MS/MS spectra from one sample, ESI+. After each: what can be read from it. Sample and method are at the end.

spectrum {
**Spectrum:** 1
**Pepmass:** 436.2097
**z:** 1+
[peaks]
(361.180 19) = C16H29N2O5S+ loss of C2H5NO2
(290.140 23) = C16H20NO4+
(287.144 30) = C13H23N2O3S+
(273.132 13) = C17H21OS+
(272.135 22) = C16H20N2S+•
(202.124 25)
(187.115 49) = C10H19OS+
(186.133 39)
(179.049 27)
(169.102 15) = C13H13+
(163.022 24)
(162.022 89)
(161.098 65)
(160.084 11)
(159.083 100)
(145.063 13)
(144.011 32) = C5H6NO2S+
(143.091 33)
(130.050 45) = C5H8NO3+
(129.067 12) = C5H9N2O2+
(127.110 12)
(116.017 30) = C4H6NOS+
}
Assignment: Ion C18H34N3O7S+, likely [M+H]+ of C18H33N3O7S; structure open. Likely class: Carboxylic acids and derivatives. (p = 0.96). Retention time: 3.4 min.

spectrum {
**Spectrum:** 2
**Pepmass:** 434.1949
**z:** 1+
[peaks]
(359.162 10)
(293.122 3)
(291.063 3)
(288.137 7) = C12H22N3O3S+
(287.144 29) = C13H23N2O3S+
(233.058 8)
(215.052 3)
(202.125 21)
(187.055 3)
(185.102 4)
(184.115 5)
(181.046 3)
(179.047 24)
(170.026 3)
(162.021 31)
(161.078 6)
(160.086 14)
(159.083 100)
(144.011 7) = C5H6NO2S+
(127.113 7) = C8H15O+
(116.016 6) = C4H6NOS+
(109.101 7) = C8H13+
}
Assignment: Ion C18H32N3O7S+, likely [M+H]+ of C18H31N3O7S; structure open. Likely class: Carboxylic acids and derivatives. (p = 0.95). Retention time: 3.4 min.
Candidates for C18H31N3O7S [M+H]+, with the chance of each: 0.21 CCCCCC(=O)CCSCC(NC(=O)CCC(N)C(=O)O)C(=O)NCC(=O)O (in silico); 0.79 not listed

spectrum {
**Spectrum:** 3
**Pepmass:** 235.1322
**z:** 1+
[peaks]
(189.120 6)
(177.092 37) = C11H13O2+ loss of C3H6O
(165.049 6)
(161.104 8)
(160.082 7)
(159.082 7)
(150.060 7)
(149.060 100) = C9H9O2+ loss of C5H10O
(148.053 6)
(147.082 17)
(147.064 7)
(137.059 8)
(133.063 40)
(131.045 8)
(129.069 6)
(122.030 7)
(121.027 57)
(119.092 9)
(119.046 6)
(107.049 11) = C7H7O+
(105.071 11) = C8H9+
(103.056 16)
}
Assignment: Composition C14H19O3+; not identified further. (p = 1.00). Retention time: 5.0 min.

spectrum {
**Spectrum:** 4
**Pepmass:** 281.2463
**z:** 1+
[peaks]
(245.225 55)
(189.164 23)
(175.149 45)
(163.147 28)
(161.130 39)
(151.110 18)
(149.131 33)
(148.120 18)
(147.117 100) = C11H15+
(137.094 22)
(135.117 54) = C10H15+
(133.100 94)
(123.116 25) = C9H15+
(123.082 24)
(121.101 54) = C9H13+
(119.085 62) = C9H11+
(111.080 16) = C7H11O+
(109.101 90) = C8H13+
(107.085 63) = C8H11+
(105.070 59) = C8H9+
(97.102 36) = C7H13+
(95.085 99) = C7H11+
}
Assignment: Composition C18H33O2+; not identified further. Likely class: Fatty Acyls. (p = 1.00). Retention time: 7.4 min.

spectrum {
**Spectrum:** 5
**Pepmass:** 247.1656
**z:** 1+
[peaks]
(189.112 3)
(165.113 10)
(149.088 3)
(148.086 23)
(125.087 9)
(124.086 100) = C6H10N3+
(107.059 9)
}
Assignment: Composition C12H19N6+; not identified further. Another ion of the same compound would help confirm this. (p = 0.94). Retention time: 12.2 min.

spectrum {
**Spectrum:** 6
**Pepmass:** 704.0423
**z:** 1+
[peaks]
(697.383 4)
(685.971 11)
(677.981 6)
(646.012 7)
(645.016 21)
(644.010 100)
(636.009 5)
(622.043 13)
(621.951 5)
(611.171 5)
(603.045 7)
(602.025 29)
(590.713 7)
(582.034 5)
(575.672 5)
(523.997 4)
(490.947 5)
(469.259 5)
(310.974 9)
(300.915 5)
(209.957 5) = C6ClF3NO2+
(166.016 4) = C7H5ClN3+
}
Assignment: Best formula C19H21ClF3N3O20 as [M+H]+; not identified further. Retention time: 12.8 min.

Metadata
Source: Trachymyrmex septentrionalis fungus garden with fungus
Mass spectrometer: maXis
Study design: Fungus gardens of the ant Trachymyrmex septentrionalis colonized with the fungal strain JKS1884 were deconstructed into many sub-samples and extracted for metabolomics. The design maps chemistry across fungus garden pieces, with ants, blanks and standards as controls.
This injection: material: fungus garden; strain: JKS1884; extract: dichloromethane-methanol 2:1; method: C18 reverse phase, ESI positive, maXis Q-TOF
Project: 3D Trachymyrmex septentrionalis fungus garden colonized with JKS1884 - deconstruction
